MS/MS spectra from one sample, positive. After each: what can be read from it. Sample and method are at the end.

MsmsSpectrum(spectrum_id="F1", parent_mz=344.1817, charge_state="1+", mass_to_charge=[70.0654, 86.0965, 116.0705, 121.0319, 122.0270, 130.0496, 164.0373, 198.0208, 201.1232, 239.0111], rel_int=[158, 250, 1000, 116, 216, 77, 87, 132, 315, 85], annotation=["C4H8N+", "C5H12N+", "C5H10NO2+", "", "", "C5H8NO3+", "", "", "C9H17N2O3+", ""])
-> Likely formula C15H25N3O6 ([M+H]+, ion C15H26N3O6+). Estimated probability 0.94. Retention time: 117 s.

MsmsSpectrum(spectrum_id="F2", parent_mz=252.0865, charge_state="1+", mass_to_charge=[143.0703, 145.0283, 151.0754, 161.0810, 177.0546, 178.0580, 211.1072, 217.1070], rel_int=[187, 436, 45, 73, 1000, 52, 44, 201], annotation=["C7H11O3+", "C9H5O2+", "C9H11O2+", "", "C10H9O3+ (loss of C2H5NO2)", "", "", ""])
-> The ion is C12H14NO5+. Estimated probability 0.99. Retention time: 118 s.

MsmsSpectrum(spectrum_id="F3", parent_mz=266.1382, charge_state="1+", mass_to_charge=[84.0445, 85.0284, 91.0542, 105.0334, 129.0657, 130.0498, 136.0756, 147.0763, 207.0650, 266.1382], rel_int=[123, 1000, 73, 69, 63, 464, 73, 57, 169, 249], annotation=["", "C4H5O2+", "", "C7H5O+", "", "", "", "", "C11H11O4+ (loss of C3H9N)", "C14H20NO4+ (precursor)"])
-> C14H20NO4, [M]+: Benzoyl-carnitine or an isomer (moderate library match). C[N+](C)(C)CC(CC(=O)O)OC(=O)c1ccccc1. Retention time: 118 s.

MsmsSpectrum(spectrum_id="F4", parent_mz=196.0603, charge_state="1+", mass_to_charge=[120.0443, 121.0283], rel_int=[134, 1000], annotation=["C7H6NO+ (loss of C2H4O3)", "C7H5O2+ (loss of C2H5NO2)"])
-> Likely formula C9H9NO4 ([M+H]+, ion C9H10NO4+). Estimated probability 0.98. Retention time: 119 s.

MsmsSpectrum(spectrum_id="F5", parent_mz=193.0859, charge_state="1+", mass_to_charge=[61.0400, 89.9636, 91.0542, 105.0699, 107.0490, 133.0647, 133.1010, 135.0439, 146.0600, 149.9962], rel_int=[85, 89, 104, 111, 130, 1000, 201, 101, 109, 73], annotation=["", "", "C7H7+", "C8H9+ (loss of C3H4O3)", "C7H7O+ (loss of C4H6O2)", "C9H9O+ (loss of C2H4O2)", "", "C8H7O2+ (loss of C3H6O)", "", ""])
-> The ion is C11H13O3+. Estimated probability 1.00. Retention time: 121 s.

MsmsSpectrum(spectrum_id="F6", parent_mz=255.1333, charge_state="1+", mass_to_charge=[116.9966, 135.0074, 152.9736, 159.0190, 166.0862, 170.9840, 177.0295, 194.9953, 238.1071, 255.1338], rel_int=[125, 138, 287, 154, 270, 137, 432, 145, 841, 1000], annotation=["", "", "", "", "C9H12NO2+ (loss of C3H7NO2)", "", "", "", "C12H16NO4+ (loss of NH3)", "C12H19N2O4+ (precursor)"])
-> The ion is C12H19N2O4+. Estimated probability 0.98. Retention time: 121 s.

MsmsSpectrum(spectrum_id="F7", parent_mz=320.1239, charge_state="1+", mass_to_charge=[70.0290, 86.0964, 130.0651, 143.0450, 146.0601, 159.0917, 188.0706, 205.0976, 274.1167, 277.1281], rel_int=[201, 1000, 167, 245, 176, 264, 941, 314, 264, 330], annotation=["C3H4NO+", "C5H12N+", "C9H8N+", "C5H7N2O3+", "C9H8NO+", "C10H11N2+", "C11H10NO2+", "C11H13N2O2+", "", ""])
-> Likely formula C15H17N3O5 ([M+H]+, ion C15H18N3O5+). Class: Carboxylic acids and derivatives. Estimated probability 0.96. Retention time: 121 s.
Ranked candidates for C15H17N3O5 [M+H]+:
- 0.44 aspartyltryptophan, NC(CC(=O)O)C(=O)NC(Cc1c[nH]c2ccccc12)C(=O)O
- 0.56 something else

MsmsSpectrum(spectrum_id="F8", parent_mz=300.1797, charge_state="1+", mass_to_charge=[60.0812, 69.0701, 79.0544, 85.0285, 93.0699, 97.0648, 139.0753, 223.0965, 232.1180, 300.1799], rel_int=[198, 324, 72, 817, 225, 485, 181, 169, 85, 1000], annotation=["C3H10N+", "C5H9+", "C6H7+", "C4H5O2+", "C7H9+", "C6H9O+", "C8H11O2+", "C12H15O4+ (loss of C3H11NO)", "C10H18NO5+ (loss of C5H8)", "C15H26NO5+ (precursor)"])
-> [M+H]+ of CAR 8:2;O, C15H25NO5 (rule-based lipid annotation). Only the carbons, unsaturation and extra oxygens of the chain are known. Retention time: 122 s.

MsmsSpectrum(spectrum_id="F9", parent_mz=284.0948, charge_state="1+", mass_to_charge=[56.0500, 59.0496, 61.0401, 74.0238, 103.0754, 114.0661, 154.1225, 166.0528, 174.0913, 220.0967], rel_int=[182, 157, 847, 190, 238, 218, 205, 282, 377, 1000], annotation=["C3H6N+", "C3H7O+", "", "C2H4NO2+", "C5H11O2+", "", "C9H16NO+", "C5H12NO3S+", "C11H12NO+", "C12H14NO3+ (loss of CH4OS)"])
-> Likely formula C13H17NO4S ([M+H]+, ion C13H18NO4S+). Class: Carboxylic acids and derivatives. Estimated probability 0.97. Retention time: 122 s.
Ranked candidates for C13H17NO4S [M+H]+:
- 0.13 4-methylsulfinyl-2-[(2-phenylacetyl)amino]butanoic acid, CS(=O)CCC(NC(=O)Cc1ccccc1)C(=O)O (in silico)
- 0.87 something else

MsmsSpectrum(spectrum_id="F10", parent_mz=330.2268, charge_state="1+", mass_to_charge=[60.0812, 85.0285, 123.1167, 151.1118, 168.1021, 169.1220, 186.1123, 187.0973, 253.1435, 330.2279], rel_int=[134, 1000, 216, 154, 491, 93, 88, 80, 201, 712], annotation=["C3H10N+", "C4H5O2+", "C9H15+", "C10H15O+", "C9H14NO2+", "C10H17O2+", "C9H16NO3+", "C9H15O4+", "C14H21O4+ (loss of C3H11NO)", "C17H32NO5+ (precursor)"])
-> acylcarnitine; CAR 10:1;O; C17H31NO5; [M+H]+. Retention time: 124 s.

MsmsSpectrum(spectrum_id="F11", parent_mz=258.1695, charge_state="1+", mass_to_charge=[60.0812, 85.0285, 97.0647, 115.0754, 199.0963, 258.1695], rel_int=[55, 1000, 142, 42, 248, 329], annotation=["C3H10N+", "C4H5O2+", "C6H9O+", "C6H11O2+", "C10H15O4+ (loss of C3H9N)", "C13H24NO4+ (precursor)"])
-> [M+H]+ of CAR 6:1, C13H23NO4 (rule-based lipid annotation). Retention time: 125 s.

MsmsSpectrum(spectrum_id="F12", parent_mz=402.1400, charge_state="1+", mass_to_charge=[61.0400, 86.0964, 107.0492, 114.0662, 116.0706, 123.0441, 149.0597, 191.0701, 209.0808, 225.1092], rel_int=[339, 503, 178, 102, 266, 113, 918, 270, 1000, 118], annotation=["", "", "C7H7O+", "", "", "C7H7O2+", "C9H9O2+", "C11H11O3+", "C11H13O4+", ""])
-> The ion is C17H24NO10+. Estimated probability 0.99. Retention time: 127 s.

MsmsSpectrum(spectrum_id="F13", parent_mz=290.1952, charge_state="1+", mass_to_charge=[60.0811, 85.0285, 86.0965, 129.0907, 130.0497, 132.0842, 132.1017, 145.0493, 199.0963, 290.1955], rel_int=[105, 1000, 378, 58, 72, 119, 182, 85, 67, 558], annotation=["C3H10N+", "C4H5O2+", "C5H12N+", "C7H13O2+", "C5H8NO3+", "", "C6H14NO2+", "C6H9O4+", "", "C14H28NO5+ (precursor)"])
-> Lipid: CAR 7:0;O (C14H27NO5, [M+H]+). Retention time: 127 s.

MsmsSpectrum(spectrum_id="F14", parent_mz=409.1635, charge_state="1+", mass_to_charge=[61.0400, 120.0477, 163.0060, 166.0500, 184.0603, 191.0370, 201.1233, 261.0897, 279.1004, 391.1530], rel_int=[77, 121, 237, 111, 126, 534, 79, 71, 1000, 311], annotation=["", "C4H10NOS+", "C5H7O4S+", "C8H8NO3+", "C8H10NO4+", "C7H11O4S+", "C9H17N2O3+", "C10H17N2O4S+", "C10H19N2O5S+", "C16H27N2O7S+ (loss of H2O)"])
-> Likely formula C16H28N2O8S ([M+H]+, ion C16H29N2O8S+). Estimated probability 0.94. Retention time: 127 s.

MsmsSpectrum(spectrum_id="F15", parent_mz=310.1638, charge_state="1+", mass_to_charge=[60.0812, 85.0285, 121.0647, 149.0597, 251.0910, 310.1642], rel_int=[132, 1000, 57, 278, 81, 486], annotation=["C3H10N+", "C4H5O2+", "C8H9O+", "C9H9O2+", "C13H15O5+ (loss of C3H9N)", "C16H24NO5+ (precursor)"])
-> The ion is C16H24NO5+. Class: Fatty Acyls. Estimated probability 0.94. Retention time: 129 s.

MsmsSpectrum(spectrum_id="F16", parent_mz=401.2000, charge_state="1+", mass_to_charge=[61.0400, 70.0654, 86.0965, 107.0491, 116.0705, 149.0597, 173.0556, 191.0700, 209.0808, 258.1455], rel_int=[768, 111, 1000, 254, 603, 432, 88, 112, 471, 100], annotation=["", "C4H8N+", "C5H12N+", "C7H7O+", "C5H10NO2+", "C9H9O2+", "C6H9N2O4+", "C11H11O3+", "C11H13O4+", "C11H20N3O4+"])
-> Likely formula C17H28N4O7 ([M+H]+, ion C17H29N4O7+). Class: Carboxylic acids and derivatives. Estimated probability 0.94. Retention time: 129 s.

MsmsSpectrum(spectrum_id="F17", parent_mz=272.1851, charge_state="1+", mass_to_charge=[58.0655, 81.0700, 84.0808, 115.0389, 123.1167, 140.1431, 272.1851], rel_int=[1000, 91, 84, 59, 271, 98, 817], annotation=["C3H8N+", "C6H9+", "C5H10N+", "C5H7O3+", "C9H15+", "C9H18N+", "C14H26NO4+ (precursor)"])
-> Likely formula C14H25NO4 ([M+H]+, ion C14H26NO4+). Estimated probability 0.98. Retention time: 130 s.
Ranked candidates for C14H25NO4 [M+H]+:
- 0.25 COC(=O)CCC(=O)OC1CC(C)(C)NC(C)(C)C1
- 0.23 CC1(C)CC(OC(=O)CCCC(=O)O)CC(C)(C)N1
- 0.04 CC(CC(=O)OC1CC(C)(C)NC(C)(C)C1)C(=O)O
- 0.48 something else

MsmsSpectrum(spectrum_id="F18", parent_mz=341.0657, charge_state="1+", mass_to_charge=[87.0440, 89.0597, 103.0390, 114.0371, 119.0525, 130.0498, 133.0857, 178.0354, 280.1651, 299.0903], rel_int=[58, 87, 120, 1000, 106, 91, 51, 581, 73, 96], annotation=["C4H7O2+", "C4H9O2+", "C4H7O3+", "C5H8NS+", "C5H11OS+", "C5H8NO3+", "C6H13O3+", "C6H12NOS2+", "", ""])
-> Likely formula C11H20N2O4S3 ([M+H]+, ion C11H21N2O4S3+). Class: Carboxylic acids and derivatives. Estimated probability 0.99. Retention time: 131 s.
Ranked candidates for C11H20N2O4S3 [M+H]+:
- 0.49 Thujan-3-ol, CC(=O)NC(CSC(S)=NCCCC[S+](C)[O-])C(=O)O
- 0.51 something else

MsmsSpectrum(spectrum_id="F19", parent_mz=262.1300, charge_state="1+", mass_to_charge=[70.0653, 98.0236, 116.0341, 116.0705, 120.0807, 124.0756, 142.0862, 184.0967, 202.1072, 203.1105], rel_int=[47, 54, 76, 267, 240, 89, 114, 136, 1000, 48], annotation=["C4H8N+", "C4H4NO2+", "C4H6NO3+", "C5H10NO2+", "C8H10N+", "C7H10NO+", "C7H12NO2+", "C9H14NO3+ (loss of C2H6O3)", "C9H16NO4+ (loss of C2H4O2)", ""])
-> Likely formula C11H19NO6 ([M+H]+, ion C11H20NO6+). Class: Carboxylic acids and derivatives. Estimated probability 1.00. Retention time: 131 s.
Ranked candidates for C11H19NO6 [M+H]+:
- 0.12 CC(=O)OCC(C)(C)C(O)C(=O)NCCC(=O)O (in silico)
- 0.05 CC(=O)OC(=O)CCNC(=O)C(O)C(C)(C)CO
- 0.83 something else

MsmsSpectrum(spectrum_id="F20", parent_mz=284.1096, charge_state="1+", mass_to_charge=[61.0400, 84.0445, 86.0965, 89.0596, 131.0489, 132.1019, 197.1282, 224.0898, 243.1338, 284.1103], rel_int=[299, 254, 417, 69, 125, 311, 399, 75, 261, 1000], annotation=["", "C4H6NO+", "C5H12N+", "C4H9O2+", "C9H7O+", "C6H14NO2+", "", "C9H15NNaO4+ (loss of C2H4O2)", "", "C11H19NNaO6+ (precursor)"])
-> Likely formula C11H19NO6 ([M+Na]+, ion C11H19NNaO6+). Another ion of the same compound would help confirm this. Estimated probability 0.93. Retention time: 132 s.

MsmsSpectrum(spectrum_id="F21", parent_mz=344.2277, charge_state="1+", mass_to_charge=[89.0597, 116.0706, 133.0859, 177.1120, 327.2007], rel_int=[1000, 95, 609, 150, 226], annotation=["C4H9O2+", "", "C6H13O3+", "C8H17O4+", "C14H31O8+ (loss of NH3)"])
-> [M+NH4]+ of C14H30O8: heptaethylene glycol, OCCOCCOCCOCCOCCOCCOCCO. Estimated probability 0.96. Retention time: 132 s.
Ranked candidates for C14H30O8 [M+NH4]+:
- 0.96 heptaethylene glycol, OCCOCCOCCOCCOCCOCCOCCO
- 0.04 something else

MsmsSpectrum(spectrum_id="F22", parent_mz=239.1387, charge_state="1+", mass_to_charge=[70.0654, 84.0807, 105.0335, 134.0964, 175.1233, 176.1070, 193.1339, 197.1284, 221.1290, 239.1392], rel_int=[99, 71, 78, 1000, 81, 108, 120, 446, 108, 130], annotation=["C4H8N+", "C5H10N+", "C7H5O+", "C9H12N+", "C11H15N2+ (loss of CH2O2 + H2O)", "C11H14NO+ (loss of CH5NO2)", "C11H17N2O+ (loss of CH2O2)", "C10H17N2O2+ (loss of C2H2O)", "C12H17N2O2+ (loss of H2O)", "C12H19N2O3+ (precursor)"])
-> Likely formula C12H18N2O3 ([M+H]+, ion C12H19N2O3+). Class: Carboxylic acids and derivatives. Estimated probability 0.96. Retention time: 133 s.
Ranked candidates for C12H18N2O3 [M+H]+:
- 0.13 CC(=O)NC(CCCCn1cccc1)C(=O)O (in silico)
- 0.06 CC(=O)c1cccn1CCCCC(N)C(=O)O (in silico)
- 0.81 something else

MsmsSpectrum(spectrum_id="F23", parent_mz=386.2382, charge_state="1+", mass_to_charge=[87.0441, 89.0597, 103.0389, 114.0371, 133.0858, 147.0653, 178.0355, 209.1147, 235.1174, 341.1805], rel_int=[233, 547, 1000, 136, 592, 128, 163, 148, 118, 468], annotation=["C4H7O2+", "C4H9O2+", "C4H7O3+", "", "C6H13O3+", "C6H11O4+", "C5H8NO6+", "", "", "C14H29O9+ (loss of C2H7N)"])
-> Likely formula C16H32O9 ([M+NH4]+, ion C16H36NO9+). Estimated probability 0.95. Retention time: 133 s.
Ranked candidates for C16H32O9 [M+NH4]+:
- 0.14 CCOC(=O)COCCOCCOCCOCCOCCOCCO
- 0.86 something else

MsmsSpectrum(spectrum_id="F24", parent_mz=425.1487, charge_state="1+", mass_to_charge=[75.0443, 92.0494, 94.0651, 108.0443, 124.0868, 156.0112, 204.0437, 238.1073, 302.0683, 425.1486], rel_int=[341, 127, 180, 321, 325, 233, 657, 148, 132, 1000], annotation=["C3H7O2+", "C6H6N+", "C6H8N+", "C6H6NO+", "C6H10N3+", "C6H6NO2S+", "", "C12H16NO4+", "C12H16NO6S+", "C18H25N4O6S+ (precursor)"])
-> Likely formula C18H24N4O6S ([M+H]+, ion C18H25N4O6S+). Estimated probability 0.90. Retention time: 133 s.
Ranked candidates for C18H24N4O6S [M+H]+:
- 0.21 Cc1cc(C)nc(NS(=O)(=O)c2ccc(NC3OC(C)C(O)C(O)C3O)cc2)n1 (in silico)
- 0.79 something else

MsmsSpectrum(spectrum_id="F25", parent_mz=184.0967, charge_state="1+", mass_to_charge=[81.0700, 109.0648, 110.0680, 126.0913], rel_int=[237, 1000, 40, 101], annotation=["C6H9+", "C7H9O+ (loss of C2H5NO2)", "", "C7H12NO+ (loss of C2H2O2)"])
-> Likely formula C9H13NO3 ([M+H]+, ion C9H14NO3+). Estimated probability 0.71. Retention time: 135 s.

MsmsSpectrum(spectrum_id="F26", parent_mz=380.1916, charge_state="1+", mass_to_charge=[59.0496, 75.0443, 81.0700, 93.0699, 107.0854, 123.1168, 133.1012, 135.1167, 141.0181, 151.1117], rel_int=[72, 192, 81, 1000, 85, 165, 64, 94, 156, 295], annotation=["C3H7O+", "C3H7O2+", "C6H9+", "C7H9+", "C8H11+", "C9H15+", "C10H13+", "C10H15+", "C6H5O4+", "C10H15O+"])
-> Likely formula C16H26O9 ([M+NH4]+, ion C16H30NO9+). Estimated probability 0.96. Retention time: 135 s.

MsmsSpectrum(spectrum_id="F27", parent_mz=275.1055, charge_state="1+", mass_to_charge=[56.0499, 70.0654, 104.0528, 116.0705], rel_int=[48, 254, 200, 1000], annotation=["C3H6N+", "C4H8N+", "C4H10NS+", "C5H10NO2+"])
-> Likely formula C11H18N2O4S ([M+H]+, ion C11H19N2O4S+). Estimated probability 1.00. Retention time: 135 s.
Ranked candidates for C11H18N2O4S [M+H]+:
- 0.23 CSCCC(NC=O)C(=O)N1CCCC1C(=O)O (in silico)
- 0.77 something else

MsmsSpectrum(spectrum_id="F28", parent_mz=251.0845, charge_state="1+", mass_to_charge=[143.0729, 157.0760, 169.0526, 174.0369, 192.0474, 201.0244, 209.1181, 216.0479, 219.0351, 234.0583], rel_int=[88, 109, 97, 79, 224, 60, 73, 360, 247, 1000], annotation=["", "C10H9N2+ (loss of C2H6O2S)", "", "C10H8NS+ (loss of C2H7NO2)", "C10H10NOS+ (loss of C2H5NO)", "", "", "C12H10NOS+ (loss of H2O + NH3)", "C11H9NO2S+•", "C12H12NO2S+ (loss of NH3)"])
-> Likely formula C12H14N2O2S ([M+H]+, ion C12H15N2O2S+). Estimated probability 0.98. Retention time: 136 s.
Ranked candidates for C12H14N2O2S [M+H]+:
- 0.18 CSc1[nH]c2ccccc2c1CC(N)C(=O)O (in silico)
- 0.82 something else

MsmsSpectrum(spectrum_id="F29", parent_mz=228.1593, charge_state="1+", mass_to_charge=[82.0652, 86.0965, 94.0651, 158.9880, 180.1380, 192.1380, 198.1488, 201.0099, 210.1488, 228.1595], rel_int=[162, 164, 231, 273, 170, 511, 304, 152, 1000, 587], annotation=["C5H8N+", "C5H12N+", "C6H8N+", "", "C11H18NO+ (loss of CH4O2)", "C12H18NO+ (loss of 2 H2O)", "C11H20NO2+ (loss of CH2O)", "", "C12H20NO2+ (loss of H2O)", "C12H22NO3+ (precursor)"])
-> The ion is C12H22NO3+. Estimated probability 0.93. Retention time: 138 s.

MsmsSpectrum(spectrum_id="F30", parent_mz=238.1072, charge_state="1+", mass_to_charge=[56.0499, 74.0602, 91.0542, 102.0549, 114.0662, 120.0655, 177.9667, 192.1015, 220.0967, 238.1057], rel_int=[196, 568, 717, 699, 46, 1000, 49, 78, 96, 62], annotation=["C3H6N+", "C3H8NO+", "C7H7+ benzyl/tropylium", "C4H8NO2+", "", "C4H10NO3+", "", "C11H14NO2+ (loss of CH2O2)", "C12H14NO3+ (loss of H2O)", "C12H16NO4+ (precursor)"])
-> [M+H]+ of C12H15NO4; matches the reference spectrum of CC(O)C(NC(=O)Cc1ccccc1)C(=O)O. Retention time: 138 s.

MsmsSpectrum(spectrum_id="F31", parent_mz=266.1015, charge_state="1+", mass_to_charge=[84.0444, 91.0542, 102.0549, 130.0498, 148.0603, 163.0026], rel_int=[343, 410, 233, 1000, 323, 64], annotation=["C4H6NO+", "C7H7+ benzyl/tropylium", "C4H8NO2+", "C5H8NO3+", "C5H10NO4+", ""])
-> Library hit: N-Phenylacetylglutamic acid; C13H15NO5; [M+H]+; O=C(O)CCC(NC(=O)Cc1ccccc1)C(=O)O. Retention time: 138 s.

MsmsSpectrum(spectrum_id="F32", parent_mz=257.1493, charge_state="1+", mass_to_charge=[61.0400, 84.0808, 85.0284, 116.0704, 154.9710, 165.1390, 177.0294, 183.1492, 211.1438, 229.1542], rel_int=[193, 1000, 232, 165, 142, 196, 198, 932, 264, 223], annotation=["", "C5H10N+", "C4H5O2+", "C5H10NO2+", "", "C10H17N2+ (loss of C2H4O4)", "", "C10H19N2O+ (loss of C2H2O3)", "C11H19N2O2+ (loss of CH2O2)", "C11H21N2O3+ (loss of CO)"])
-> Likely formula C12H20N2O4 ([M+H]+, ion C12H21N2O4+). Estimated probability 0.84. Retention time: 140 s.

MsmsSpectrum(spectrum_id="F33", parent_mz=174.1487, charge_state="1+", mass_to_charge=[58.0655, 69.0701, 71.0857, 76.0395, 81.0700, 86.0965, 100.0756, 111.1168, 114.0913, 156.1383], rel_int=[109, 70, 98, 160, 218, 359, 73, 170, 141, 1000], annotation=["C3H8N+", "C5H9+", "C5H11+", "C2H6NO2+ (loss of C7H14)", "C6H9+ (loss of C3H11NO2)", "C5H12N+ (loss of C4H8O2)", "C5H10NO+ (loss of C4H10O)", "C8H15+ (loss of CH5NO2)", "C6H12NO+ (loss of C3H8O)", "C9H18NO+ (loss of H2O)"])
-> Likely formula C9H19NO2 ([M+H]+, ion C9H20NO2+). Estimated probability 0.83. Retention time: 141 s.

MsmsSpectrum(spectrum_id="F34", parent_mz=170.0812, charge_state="1+", mass_to_charge=[95.0127, 98.0600, 100.0756, 109.0760, 124.0393, 124.0757, 124.0869, 142.0861, 152.0705, 170.0809], rel_int=[1000, 202, 273, 276, 402, 240, 259, 242, 360, 562], annotation=["C5H3O2+ (loss of C3H9NO)", "C5H8NO+ (loss of C3H4O2)", "C5H10NO+ (loss of C3H2O2)", "", "C6H6NO2+ (loss of C2H6O)", "C7H10NO+ (loss of CH2O2)", "", "C7H12NO2+ (loss of CO)", "C8H10NO2+ (loss of H2O)", "C8H12NO3+ (precursor)"])
-> The ion is C8H12NO3+. Estimated probability 0.99. Retention time: 142 s.
Ranked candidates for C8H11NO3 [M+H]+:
- 0.11 2-[[(2E,4E)-hexa-2,4-dienoyl]amino]acetic acid, CC=CC=CC(=O)NCC(=O)O (in silico)
- 0.89 something else

MsmsSpectrum(spectrum_id="F35", parent_mz=317.1703, charge_state="1+", mass_to_charge=[84.0444, 85.0285, 97.1012, 109.1011, 129.0656, 130.0499, 137.0961, 143.1067, 170.1176, 245.0993], rel_int=[272, 1000, 668, 277, 292, 375, 253, 271, 502, 360], annotation=["C4H6NO+", "C4H5O2+", "C7H13+", "C8H13+", "C5H9N2O2+", "C5H8NO3+", "C9H13O+", "C8H15O2+", "C9H16NO2+", ""])
-> Likely formula C14H24N2O6 ([M+H]+, ion C14H25N2O6+). Class: Carboxylic acids and derivatives. Estimated probability 0.99. Retention time: 143 s.

MsmsSpectrum(spectrum_id="F36", parent_mz=385.1466, charge_state="1+", mass_to_charge=[133.1011, 191.1428, 209.0796, 209.1147, 210.1184, 385.1468], rel_int=[147, 47, 270, 1000, 46, 397], annotation=["C10H13+", "C13H19O+", "", "C10H18NaO3+", "", "C16H26NaO9+ (precursor)"])
-> Likely formula C16H26O9 ([M+Na]+, ion C16H26NaO9+). Estimated probability 0.92. Retention time: 143 s.

MsmsSpectrum(spectrum_id="F37", parent_mz=330.1906, charge_state="1+", mass_to_charge=[60.0812, 85.0285, 95.0855, 105.0699, 123.0804, 144.1019, 151.0754, 169.0859, 253.1068, 330.1908], rel_int=[220, 732, 144, 119, 632, 68, 705, 150, 119, 1000], annotation=["C3H10N+", "C4H5O2+", "C7H11+", "C8H9+", "C8H11O+", "C7H14NO2+", "C9H11O2+", "C9H13O3+", "C13H17O5+ (loss of C3H11NO)", "C16H28NO6+ (precursor)"])
-> Fragments are those of a acylcarnitine. Mass fits CAR 9:2;O2, C16H27NO6, as [M+H]+. Retention time: 144 s.

MsmsSpectrum(spectrum_id="F38", parent_mz=320.1157, charge_state="1+", mass_to_charge=[117.0698, 122.0269, 135.0803, 144.0444, 163.0754, 181.0858, 199.0962, 274.1103, 284.0948, 320.1157], rel_int=[284, 222, 1000, 646, 767, 565, 334, 234, 278, 377], annotation=["C9H9+", "C3H8NO2S+", "C9H11O+", "C9H6NO+", "C10H11O2+", "C10H13O3+", "C10H15O4+", "C12H20NO4S+ (loss of CH2O2)", "C13H18NO4S+ (loss of 2 H2O)", "C13H22NO6S+ (precursor)"])
-> Likely formula C13H21NO6S ([M+H]+, ion C13H22NO6S+). Estimated probability 0.95. Retention time: 144 s.

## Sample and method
Organism or sample type: Homo sapiens
MS platform: Q Exactive
Study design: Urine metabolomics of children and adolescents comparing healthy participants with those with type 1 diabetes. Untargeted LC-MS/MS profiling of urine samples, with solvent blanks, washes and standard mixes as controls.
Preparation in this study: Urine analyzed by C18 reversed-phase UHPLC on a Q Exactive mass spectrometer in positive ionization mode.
This injection: material: urine; method: C18 RP-UHPLC positive mode, Q Exactive; clinical group: type 1 diabetes
Dataset: SEED Grants - - Urine
MassIVE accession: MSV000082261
